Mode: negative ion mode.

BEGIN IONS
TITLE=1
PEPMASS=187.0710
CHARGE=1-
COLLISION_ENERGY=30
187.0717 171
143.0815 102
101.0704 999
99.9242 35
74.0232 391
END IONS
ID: Formula C7H12N2O4 ([M-H]-), rings plus double bonds: 3. No structure assigned. Retention time: 7.6 min.
Peak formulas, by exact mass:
- 74.0232 = C2H4NO2- loss of C5H7NO2
- 101.0704 = C4H9N2O- loss of C3H2O3
- 143.0815 = C6H11N2O2- loss of CO2
- 187.0717 = precursor

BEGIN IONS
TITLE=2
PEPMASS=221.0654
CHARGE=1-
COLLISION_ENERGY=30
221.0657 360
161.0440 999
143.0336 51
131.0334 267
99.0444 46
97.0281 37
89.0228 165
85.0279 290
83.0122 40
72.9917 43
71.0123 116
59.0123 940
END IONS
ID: Ion formula C8H13O7-; adduct and structure open. (p = 0.98). Retention time: 7.6 min.
Peak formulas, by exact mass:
- 59.0123 = C2H3O2- loss of C6H10O5
- 71.0123 = C3H3O2- loss of C5H10O5
- 72.9917 = C2HO3- loss of C6H12O4
- 85.0279 = C4H5O2- loss of C4H8O5
- 89.0228 = C3H5O3- loss of C5H8O4
- 99.0444 = C5H7O2- loss of C3H6O5
- 131.0334 = C5H7O4- loss of C3H6O3
- 143.0336 = C6H7O4- loss of C2H6O3
- 161.0440 = C6H9O5- loss of C2H4O2
- 221.0657 = precursor

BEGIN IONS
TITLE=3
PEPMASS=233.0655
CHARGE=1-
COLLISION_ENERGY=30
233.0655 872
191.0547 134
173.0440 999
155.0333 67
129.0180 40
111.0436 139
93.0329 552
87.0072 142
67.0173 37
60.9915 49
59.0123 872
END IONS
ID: Ion formula C9H13O7-; adduct and structure open. Likely class: Organooxygen compounds. (p = 1.00). Retention time: 7.6 min.
Peak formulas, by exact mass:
- 59.0123 = C2H3O2- loss of C7H10O5
- 60.9915 = CHO3- loss of C8H12O4
- 87.0072 = C3H3O3- loss of C6H10O4
- 93.0329 = C6H5O- loss of C3H8O6
- 111.0436 = C6H7O2- loss of C3H6O5
- 155.0333 = C7H7O4- loss of C2H6O3
- 173.0440 = C7H9O5- loss of C2H4O2
- 191.0547 = C7H11O6- loss of C2H2O
- 233.0655 = precursor

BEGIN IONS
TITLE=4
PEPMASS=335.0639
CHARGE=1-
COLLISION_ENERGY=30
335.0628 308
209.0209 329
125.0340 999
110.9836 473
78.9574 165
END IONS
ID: Ion formula C11H16N2O8P-; adduct and structure open. Likely class: Pyrimidine nucleotides. (p = 1.00). Retention time: 7.7 min.
Peak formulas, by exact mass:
- 78.9574 = O3P-
- 110.9836 = CH4O4P-
- 125.0340 = C5H5N2O2-
- 209.0209 = C6H10O6P- loss of C5H6N2O2
- 335.0628 = precursor

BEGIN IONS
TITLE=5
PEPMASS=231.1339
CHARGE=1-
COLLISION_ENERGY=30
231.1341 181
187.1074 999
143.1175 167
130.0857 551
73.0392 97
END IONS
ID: C10H19N2O4-; most likely C10H20N2O4 as [M-H]-. No structure assigned. Likely class: Carboxylic acids and derivatives. (p = 1.00). Retention time: 7.8 min.
Peak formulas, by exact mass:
- 73.0392 = C2H5N2O- loss of C8H14O3
- 130.0857 = C6H12NO2- loss of C4H7NO2
- 143.1175 = C7H15N2O- loss of C3H4O3
- 187.1074 = C8H15N2O3- loss of C2H4O
- 231.1341 = precursor
Possible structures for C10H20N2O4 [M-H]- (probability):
- Threonylleucine, CC(C)CC(NC(=O)C(N)C(C)O)C(=O)O, p=0.30
- Thr-Ile, CCC(C)C(NC(=O)C(N)C(C)O)C(=O)O, p=0.20
- not listed, p=0.50

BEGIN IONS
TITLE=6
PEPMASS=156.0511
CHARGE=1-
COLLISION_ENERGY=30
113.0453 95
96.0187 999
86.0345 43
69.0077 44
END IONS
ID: Not annotated. Retention time: 7.8 min.

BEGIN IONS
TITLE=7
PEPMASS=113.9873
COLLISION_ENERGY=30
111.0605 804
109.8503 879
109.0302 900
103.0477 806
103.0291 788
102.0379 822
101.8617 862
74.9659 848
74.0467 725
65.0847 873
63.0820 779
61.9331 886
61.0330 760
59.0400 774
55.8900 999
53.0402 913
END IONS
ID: No annotation. Retention time: 7.8 min.

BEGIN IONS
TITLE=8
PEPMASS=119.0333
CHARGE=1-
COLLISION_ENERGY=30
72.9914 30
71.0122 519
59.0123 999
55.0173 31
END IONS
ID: Ion formula C4H7O4-; adduct and structure open. (p = 0.92). Retention time: 7.9 min.
Peak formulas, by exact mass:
- 59.0123 = C2H3O2- loss of C2H4O2
- 71.0122 = C3H3O2- loss of CH4O2

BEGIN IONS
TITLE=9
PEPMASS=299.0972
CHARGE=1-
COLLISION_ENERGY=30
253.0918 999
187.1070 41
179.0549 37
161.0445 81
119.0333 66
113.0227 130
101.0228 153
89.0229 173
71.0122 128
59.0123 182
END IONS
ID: Ion formula C10H19O10-; adduct and structure open. Likely class: Glycerolipids. (p = 1.00). Retention time: 7.9 min.
Peak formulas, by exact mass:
- 59.0123 = C2H3O2-
- 71.0122 = C3H3O2-
- 89.0229 = C3H5O3-
- 101.0228 = C4H5O3- loss of C6H14O7
- 113.0227 = C5H5O3- loss of C5H14O7
- 119.0333 = C4H7O4- loss of C6H12O6
- 161.0445 = C6H9O5- loss of C4H10O5
- 253.0918 = C9H17O8- loss of CH2O2

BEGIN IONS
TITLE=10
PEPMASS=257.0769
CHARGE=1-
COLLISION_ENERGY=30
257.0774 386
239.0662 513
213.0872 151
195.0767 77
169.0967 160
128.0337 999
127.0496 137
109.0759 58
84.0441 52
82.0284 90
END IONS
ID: Ion formula C10H13N2O6-; adduct and structure open. Likely class: Carboxylic acids and derivatives. (p = 1.00). Retention time: 8.0 min.
Peak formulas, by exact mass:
- 82.0284 = C4H4NO- loss of C6H9NO5
- 84.0441 = C4H6NO- loss of C6H7NO5
- 109.0759 = C6H9N2- loss of C4H4O6
- 127.0496 = C5H7N2O2- loss of C5H6O4
- 128.0337 = C5H6NO3- loss of C5H7NO3
- 169.0967 = C8H13N2O2- loss of C2O4
- 195.0767 = C9H11N2O3- loss of CH2O3
- 213.0872 = C9H13N2O4- loss of CO2
- 239.0662 = C10H11N2O5- loss of H2O
- 257.0774 = precursor

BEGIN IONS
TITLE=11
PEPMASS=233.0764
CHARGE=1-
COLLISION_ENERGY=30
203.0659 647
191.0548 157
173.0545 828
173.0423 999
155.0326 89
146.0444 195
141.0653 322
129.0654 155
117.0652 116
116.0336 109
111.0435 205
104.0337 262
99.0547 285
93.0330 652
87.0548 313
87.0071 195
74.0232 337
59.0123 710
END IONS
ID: Ion formula C8H13N2O6-; adduct and structure open. This ion alone may not settle the call. (p = 0.97). Retention time: 8.0 min.
Peak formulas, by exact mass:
- 59.0123 = C2H3O2- loss of C6H10N2O4
- 74.0232 = C2H4NO2- loss of C6H9NO4
- 87.0071 = C3H3O3- loss of C5H10N2O3
- 87.0548 = C3H7N2O- loss of C5H6O5
- 93.0330 = C6H5O- loss of C2H8N2O5
- 99.0547 = C4H7N2O- loss of C4H6O5
- 104.0337 = C3H6NO3- loss of C5H7NO3
- 111.0435 = C6H7O2- loss of C2H6N2O4
- 116.0336 = C4H6NO3- loss of C4H7NO3
- 117.0652 = C4H9N2O2- loss of C4H4O4
- 129.0654 = C5H9N2O2- loss of C3H4O4
- 141.0653 = C6H9N2O2- loss of C2H4O4
- 146.0444 = C5H8NO4- loss of C3H5NO2
- 155.0326 = C7H7O4- loss of CH6N2O2
- 173.0423 = C7H9O5- loss of CH4N2O
- 173.0545 = C6H9N2O4- loss of C2H4O2
- 191.0548 = C7H11O6- loss of CH2N2
- 203.0659 = C7H11N2O5- loss of CH2O

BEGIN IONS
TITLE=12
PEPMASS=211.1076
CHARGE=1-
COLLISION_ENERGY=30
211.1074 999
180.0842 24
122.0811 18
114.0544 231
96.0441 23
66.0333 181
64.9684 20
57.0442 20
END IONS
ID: C10H15N2O3-; most likely C10H16N2O3 as [M-H]-. No structure assigned. (p = 0.98). Retention time: 8.0 min.
Peak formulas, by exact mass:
- 57.0442 = C2H5N2- loss of C8H10O3
- 66.0333 = C4H4N- loss of C6H11NO3
- 96.0441 = C5H6NO- loss of C5H9NO2
- 114.0544 = C5H8NO2- loss of C5H7NO
- 122.0811 = C4H12NO3- loss of C6H3N
- 211.1074 = precursor
Possible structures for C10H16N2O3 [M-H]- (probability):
- Pro-Pro, O=C(O)C1CCCN1C(=O)C1CCCN1, p=0.46
- not listed, p=0.54

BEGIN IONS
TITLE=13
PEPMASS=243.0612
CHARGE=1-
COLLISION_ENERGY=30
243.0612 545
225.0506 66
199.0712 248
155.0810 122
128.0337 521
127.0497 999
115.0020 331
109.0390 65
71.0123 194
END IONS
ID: Ion formula C9H11N2O6-; adduct and structure open. Likely class: Peptidomimetics. (p = 0.99). Retention time: 8.0 min.
Peak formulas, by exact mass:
- 71.0123 = C3H3O2- loss of C6H8N2O4
- 109.0390 = C5H5N2O- loss of C4H6O5
- 115.0020 = C4H3O4- loss of C5H8N2O2
- 127.0497 = C5H7N2O2- loss of C4H4O4
- 128.0337 = C5H6NO3- loss of C4H5NO3
- 155.0810 = C7H11N2O2- loss of C2O4
- 199.0712 = C8H11N2O4- loss of CO2
- 225.0506 = C9H9N2O5- loss of H2O
- 243.0612 = precursor

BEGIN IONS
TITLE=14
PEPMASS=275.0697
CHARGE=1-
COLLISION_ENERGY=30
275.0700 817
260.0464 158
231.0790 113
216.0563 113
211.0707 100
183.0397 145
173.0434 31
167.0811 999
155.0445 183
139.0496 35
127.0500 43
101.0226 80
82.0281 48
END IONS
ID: C10H15N2O5S-; most likely C10H16N2O5S as [M-H]-. No structure assigned. Likely class: Carboxylic acids and derivatives. (p = 0.96). Retention time: 8.1 min.
Peak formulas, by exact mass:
- 82.0281 = C4H4NO- loss of C6H11NO4S
- 101.0226 = C4H5O3- loss of C6H10N2O2S
- 127.0500 = C5H7N2O2- loss of C5H8O3S
- 155.0445 = C6H7N2O3- loss of C4H8O2S
- 167.0811 = C8H11N2O2- loss of C2H4O3S
- 183.0397 = C7H7N2O4- loss of C3H8OS
- 211.0707 = C9H11N2O4- loss of CH4OS
- 231.0790 = C9H15N2O3S- loss of CO2
- 275.0700 = precursor
Possible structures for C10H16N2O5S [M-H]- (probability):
- CS(=O)CCC(NC(=O)C1CCC(=O)N1)C(=O)O (in silico), p=0.13
- not listed, p=0.87

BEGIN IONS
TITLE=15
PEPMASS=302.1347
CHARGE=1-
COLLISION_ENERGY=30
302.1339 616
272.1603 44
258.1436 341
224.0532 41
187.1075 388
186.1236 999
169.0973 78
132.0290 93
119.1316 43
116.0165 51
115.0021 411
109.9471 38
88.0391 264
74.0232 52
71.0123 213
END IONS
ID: Ion formula C12H20N3O6-; adduct and structure open. (p = 1.00). Retention time: 8.1 min.
Peak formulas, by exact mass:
- 71.0123 = C3H3O2-
- 74.0232 = C2H4NO2-
- 88.0391 = C3H6NO2-
- 115.0021 = C4H3O4- loss of C8H17N3O2
- 132.0290 = C4H6NO4- loss of C8H14N2O2
- 169.0973 = C8H13N2O2- loss of C4H7NO4
- 186.1236 = C8H16N3O2- loss of C4H4O4
- 187.1075 = C8H15N2O3- loss of C4H5NO3
- 224.0532 = C10H10NO5- loss of C2H10N2O
- 258.1436 = C11H20N3O4- loss of CO2
- 302.1339 = precursor

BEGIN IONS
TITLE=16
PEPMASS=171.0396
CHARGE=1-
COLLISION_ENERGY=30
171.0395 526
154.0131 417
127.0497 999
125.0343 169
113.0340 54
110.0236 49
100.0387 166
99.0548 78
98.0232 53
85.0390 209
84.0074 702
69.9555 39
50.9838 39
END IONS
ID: Ion formula C6H7N2O4-; adduct and structure open. (p = 1.00). Retention time: 8.1 min.
Peak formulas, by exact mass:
- 84.0074 = C3H2NO2- loss of C3H5NO2
- 85.0390 = C3H5N2O- loss of C3H2O3
- 98.0232 = C4H4NO2- loss of C2H3NO2
- 99.0548 = C4H7N2O- loss of C2O3
- 100.0387 = C4H6NO2- loss of C2HNO2
- 110.0236 = C5H4NO2- loss of CH3NO2
- 113.0340 = C4H5N2O2- loss of C2H2O2
- 125.0343 = C5H5N2O2- loss of CH2O2
- 127.0497 = C5H7N2O2- loss of CO2
- 154.0131 = C6H4NO4- loss of NH3
- 171.0395 = precursor

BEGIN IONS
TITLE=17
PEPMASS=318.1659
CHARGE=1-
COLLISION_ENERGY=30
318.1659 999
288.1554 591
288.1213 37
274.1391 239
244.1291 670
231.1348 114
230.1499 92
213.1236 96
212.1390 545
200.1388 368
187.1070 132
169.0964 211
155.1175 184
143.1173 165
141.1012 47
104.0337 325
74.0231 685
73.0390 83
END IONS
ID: Ion formula C13H24N3O6-; adduct and structure open. Likely class: Polypeptides. (p = 1.00). Retention time: 8.1 min.
Peak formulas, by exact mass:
- 73.0390 = C2H5N2O-
- 74.0231 = C2H4NO2-
- 104.0337 = C3H6NO3-
- 141.1012 = C7H13N2O- loss of C6H11NO5
- 143.1173 = C7H15N2O- loss of C6H9NO5
- 155.1175 = C8H15N2O- loss of C5H9NO5
- 169.0964 = C8H13N2O2- loss of C5H11NO4
- 187.1070 = C8H15N2O3- loss of C5H9NO3
- 200.1388 = C9H18N3O2- loss of C4H6O4
- 212.1390 = C10H18N3O2- loss of C3H6O4
- 213.1236 = C10H17N2O3- loss of C3H7NO3
- 274.1391 = C11H20N3O5- loss of C2H4O
- 288.1554 = C12H22N3O5- loss of CH2O
- 318.1659 = precursor

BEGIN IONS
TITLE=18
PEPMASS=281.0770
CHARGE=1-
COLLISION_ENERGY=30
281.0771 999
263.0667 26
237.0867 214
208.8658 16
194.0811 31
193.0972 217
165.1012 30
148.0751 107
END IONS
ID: C12H13N2O6-; most likely C12H14N2O6 as [M-H]-. No structure assigned. Likely class: Carboxylic acids and derivatives. (p = 0.90). Retention time: 8.1 min.
Peak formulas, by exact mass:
- 148.0751 = C9H10NO- loss of C3H3NO5
- 165.1012 = C9H13N2O- loss of C3O5
- 193.0972 = C10H13N2O2- loss of C2O4
- 194.0811 = C10H12NO3- loss of C2HNO3
- 237.0867 = C11H13N2O4- loss of CO2
- 263.0667 = C12H11N2O5- loss of H2O
- 281.0771 = precursor

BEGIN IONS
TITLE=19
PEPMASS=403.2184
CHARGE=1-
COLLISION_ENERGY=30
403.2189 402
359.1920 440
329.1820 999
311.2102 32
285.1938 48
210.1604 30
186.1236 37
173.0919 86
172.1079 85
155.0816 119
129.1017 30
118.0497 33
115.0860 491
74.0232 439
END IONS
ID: Ion formula C17H31N4O7-; adduct and structure open. Likely class: Polypeptides. (p = 0.99). Retention time: 8.2 min.
Peak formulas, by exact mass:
- 74.0232 = C2H4NO2-
- 115.0860 = C5H11N2O-
- 155.0816 = C7H11N2O2-
- 172.1079 = C7H14N3O2-
- 173.0919 = C7H13N2O3-
- 329.1820 = C14H25N4O5- loss of C3H6O2
- 359.1920 = C15H27N4O6- loss of C2H4O
- 403.2189 = precursor

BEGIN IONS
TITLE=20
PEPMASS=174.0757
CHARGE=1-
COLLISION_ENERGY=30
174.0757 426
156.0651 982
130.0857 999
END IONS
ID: C7H12NO4-; most likely C7H13NO4 as [M-H]-. No structure assigned. Likely class: Carboxylic acids and derivatives. (p = 0.99). Retention time: 8.2 min.
Peak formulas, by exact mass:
- 130.0857 = C6H12NO2- loss of CO2
- 156.0651 = C7H10NO3- loss of H2O
- 174.0757 = precursor
Possible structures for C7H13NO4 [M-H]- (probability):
- 2-(dimethylamino)pentanedioic acid, CN(C)C(CCC(=O)O)C(=O)O, p=0.28
- 2-(ethylamino)pentanedioic acid, CCNC(CCC(=O)O)C(=O)O, p=0.10
- not listed, p=0.62

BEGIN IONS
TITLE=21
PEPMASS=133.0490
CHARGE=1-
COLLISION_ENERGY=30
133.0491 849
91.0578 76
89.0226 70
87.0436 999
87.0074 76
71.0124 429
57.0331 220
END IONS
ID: Ion formula C5H9O4-; adduct and structure open. (p = 0.92). Retention time: 8.2 min.
Peak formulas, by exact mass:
- 57.0331 = C3H5O- loss of C2H4O3
- 71.0124 = C3H3O2- loss of C2H6O2
- 87.0074 = C3H3O3- loss of C2H6O
- 87.0436 = C4H7O2- loss of CH2O2
- 89.0226 = C3H5O3- loss of C2H4O
- 133.0491 = precursor

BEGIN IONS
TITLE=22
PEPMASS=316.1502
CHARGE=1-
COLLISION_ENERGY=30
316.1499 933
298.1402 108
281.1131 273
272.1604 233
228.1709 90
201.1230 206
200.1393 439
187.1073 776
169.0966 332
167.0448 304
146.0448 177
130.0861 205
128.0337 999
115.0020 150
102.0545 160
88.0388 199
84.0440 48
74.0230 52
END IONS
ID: C13H22N3O6-; most likely C13H23N3O6 as [M-H]-. No structure assigned. (p = 0.92). Retention time: 8.2 min.
Peak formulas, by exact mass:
- 74.0230 = C2H4NO2-
- 84.0440 = C4H6NO-
- 88.0388 = C3H6NO2-
- 102.0545 = C4H8NO2-
- 115.0020 = C4H3O4-
- 128.0337 = C5H6NO3- loss of C8H16N2O3
- 130.0861 = C6H12NO2- loss of C7H10N2O4
- 146.0448 = C5H8NO4- loss of C8H14N2O2
- 167.0448 = C7H7N2O3- loss of C6H15NO3
- 169.0966 = C8H13N2O2- loss of C5H9NO4
- 187.1073 = C8H15N2O3- loss of C5H7NO3
- 200.1393 = C9H18N3O2- loss of C4H4O4
- 201.1230 = C9H17N2O3- loss of C4H5NO3
- 228.1709 = C11H22N3O2- loss of C2O4
- 272.1604 = C12H22N3O4- loss of CO2
- 281.1131 = C13H17N2O5- loss of H2O + NH3
- 298.1402 = C13H20N3O5- loss of H2O
- 316.1499 = precursor
Possible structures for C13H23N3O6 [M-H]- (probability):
- Leu-Gly-Glu, CC(C)CC(N)C(=O)NCC(=O)NC(CCC(=O)O)C(=O)O, p=0.04
- Gly-Ile-Glu, CCC(C)C(NC(=O)CN)C(=O)NC(CCC(=O)O)C(=O)O, p=0.04
- Gly-Leu-Glu, CC(C)CC(NC(=O)CN)C(=O)NC(CCC(=O)O)C(=O)O, p=0.03
- not listed, p=0.89

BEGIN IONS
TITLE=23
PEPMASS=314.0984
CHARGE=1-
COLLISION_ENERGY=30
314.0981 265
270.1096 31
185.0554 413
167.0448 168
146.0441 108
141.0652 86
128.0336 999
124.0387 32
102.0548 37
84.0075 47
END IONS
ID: Ion formula C12H16N3O7-; adduct and structure open. (p = 0.99). Retention time: 8.2 min.
Peak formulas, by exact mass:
- 84.0075 = C3H2NO2-
- 128.0336 = C5H6NO3- loss of C7H10N2O4
- 141.0652 = C6H9N2O2- loss of C6H7NO5
- 146.0441 = C5H8NO4- loss of C7H8N2O3
- 167.0448 = C7H7N2O3- loss of C5H9NO4
- 185.0554 = C7H9N2O4- loss of C5H7NO3
- 314.0981 = precursor

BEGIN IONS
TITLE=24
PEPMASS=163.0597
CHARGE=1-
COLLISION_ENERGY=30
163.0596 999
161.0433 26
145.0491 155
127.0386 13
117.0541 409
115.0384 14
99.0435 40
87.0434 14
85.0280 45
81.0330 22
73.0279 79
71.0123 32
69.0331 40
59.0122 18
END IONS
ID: Ion formula C6H11O5-; adduct and structure open. (p = 1.00). Retention time: 8.2 min.
Peak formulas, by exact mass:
- 59.0122 = C2H3O2- loss of C4H8O3
- 69.0331 = C4H5O- loss of C2H6O4
- 71.0123 = C3H3O2- loss of C3H8O3
- 73.0279 = C3H5O2- loss of C3H6O3
- 81.0330 = C5H5O- loss of CH6O4
- 85.0280 = C4H5O2- loss of C2H6O3
- 99.0435 = C5H7O2- loss of CH2O2 + H2O
- 117.0541 = C5H9O3- loss of CH2O2
- 145.0491 = C6H9O4- loss of H2O
- 163.0596 = precursor

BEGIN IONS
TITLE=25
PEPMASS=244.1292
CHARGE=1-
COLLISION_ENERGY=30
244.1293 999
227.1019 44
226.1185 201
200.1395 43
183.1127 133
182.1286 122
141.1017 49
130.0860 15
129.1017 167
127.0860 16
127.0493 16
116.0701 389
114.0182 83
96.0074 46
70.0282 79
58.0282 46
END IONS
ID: Ion formula C10H18N3O4-; adduct and structure open. (p = 1.00). Retention time: 8.2 min.
Peak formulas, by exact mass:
- 58.0282 = C2H4NO- loss of C8H14N2O3
- 70.0282 = C3H4NO- loss of C7H14N2O3
- 96.0074 = C4H2NO2- loss of C6H16N2O2
- 114.0182 = C4H4NO3- loss of C6H14N2O
- 116.0701 = C5H10NO2- loss of C5H8N2O2
- 127.0860 = C6H11N2O- loss of C4H7NO3
- 129.1017 = C6H13N2O- loss of C4H5NO3
- 141.1017 = C7H13N2O- loss of C3H5NO3
- 182.1286 = C9H16N3O- loss of CH2O3
- 183.1127 = C9H15N2O2- loss of CH3NO2
- 200.1395 = C9H18N3O2- loss of CO2
- 226.1185 = C10H16N3O3- loss of H2O
- 227.1019 = C10H15N2O4- loss of NH3
- 244.1293 = precursor

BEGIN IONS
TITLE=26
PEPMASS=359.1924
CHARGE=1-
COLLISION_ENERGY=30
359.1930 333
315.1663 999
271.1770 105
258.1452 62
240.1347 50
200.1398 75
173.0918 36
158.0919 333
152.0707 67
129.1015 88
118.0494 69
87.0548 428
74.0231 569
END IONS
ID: C15H27N4O6-; most likely C15H28N4O6 as [M-H]-. No structure assigned. Likely class: Polypeptides. (p = 0.99). Retention time: 8.2 min.
Peak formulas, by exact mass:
- 74.0231 = C2H4NO2-
- 87.0548 = C3H7N2O-
- 118.0494 = C4H8NO3-
- 129.1015 = C6H13N2O-
- 152.0707 = C8H10NO2-
- 158.0919 = C6H12N3O2-
- 315.1663 = C13H23N4O5- loss of C2H4O
- 359.1930 = precursor
Possible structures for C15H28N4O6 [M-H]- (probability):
- CC(N)C(=O)NC(C)C(=O)NC(C(=O)NC(C(=O)O)C(C)O)C(C)C (in silico), p=0.22
- not listed, p=0.78

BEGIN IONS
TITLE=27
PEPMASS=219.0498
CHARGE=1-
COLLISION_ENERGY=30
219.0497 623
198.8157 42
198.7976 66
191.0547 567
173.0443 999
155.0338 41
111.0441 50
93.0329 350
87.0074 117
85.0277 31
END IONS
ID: Ion formula C8H11O7-; adduct and structure open. Likely class: Organooxygen compounds. (p = 1.00). Retention time: 8.3 min.
Peak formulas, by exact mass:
- 87.0074 = C3H3O3- loss of C5H8O4
- 93.0329 = C6H5O- loss of C2H6O6
- 111.0441 = C6H7O2- loss of C2H4O5
- 155.0338 = C7H7O4- loss of CH2O2 + H2O
- 173.0443 = C7H9O5- loss of CH2O2
- 191.0547 = C7H11O6- loss of CO
- 219.0497 = precursor

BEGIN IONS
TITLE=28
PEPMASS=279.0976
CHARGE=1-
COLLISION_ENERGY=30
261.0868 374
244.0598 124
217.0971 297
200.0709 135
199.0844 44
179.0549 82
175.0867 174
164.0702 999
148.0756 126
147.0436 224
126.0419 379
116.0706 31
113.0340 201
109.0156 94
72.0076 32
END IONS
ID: [M-H]-, C13H16N2O5, NC(CC(=O)O)C(=O)NC(Cc1ccccc1)C(=O)O, Asp-Phe [level 2]. Retention time: 8.3 min.
Peak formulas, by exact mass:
- 72.0076 = C2H2NO2-
- 113.0340 = C4H5N2O2- loss of C9H10O3
- 147.0436 = C9H7O2- loss of C4H8N2O3
- 148.0756 = C9H10NO- loss of C4H5NO4
- 164.0702 = C9H10NO2- loss of C4H5NO3
- 175.0867 = C10H11N2O- loss of C3H4O4
- 199.0844 = C12H11N2O- loss of CH4O4
- 200.0709 = C12H10NO2- loss of CH5NO3
- 217.0971 = C12H13N2O2- loss of CH2O3
- 244.0598 = C13H10NO4- loss of H2O + NH3
- 261.0868 = C13H13N2O4- loss of H2O

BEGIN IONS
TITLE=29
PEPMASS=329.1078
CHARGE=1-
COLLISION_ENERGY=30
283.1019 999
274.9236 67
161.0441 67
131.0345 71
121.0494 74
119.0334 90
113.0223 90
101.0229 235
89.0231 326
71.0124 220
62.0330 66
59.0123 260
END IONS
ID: Ion formula C11H21O11-; adduct and structure open. (p = 1.00). Retention time: 8.3 min.
Peak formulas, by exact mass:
- 59.0123 = C2H3O2-
- 71.0124 = C3H3O2-
- 89.0231 = C3H5O3-
- 101.0229 = C4H5O3-
- 113.0223 = C5H5O3-
- 119.0334 = C4H7O4-
- 121.0494 = C4H9O4-
- 131.0345 = C5H7O4- loss of C6H14O7
- 161.0441 = C6H9O5- loss of C5H12O6
- 283.1019 = C10H19O9- loss of CH2O2

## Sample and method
Organism or sample type: Homo sapiens
Acquired on: Thermo Q Exactive Plus Orbitrap
Preparation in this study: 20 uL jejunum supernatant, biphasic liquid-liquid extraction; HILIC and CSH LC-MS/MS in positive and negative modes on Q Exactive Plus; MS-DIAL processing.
Time: time point 13
Method: HILIC, negative mode
Material: jejunum lumen supernatant
Run details: factor: Time point 13
Data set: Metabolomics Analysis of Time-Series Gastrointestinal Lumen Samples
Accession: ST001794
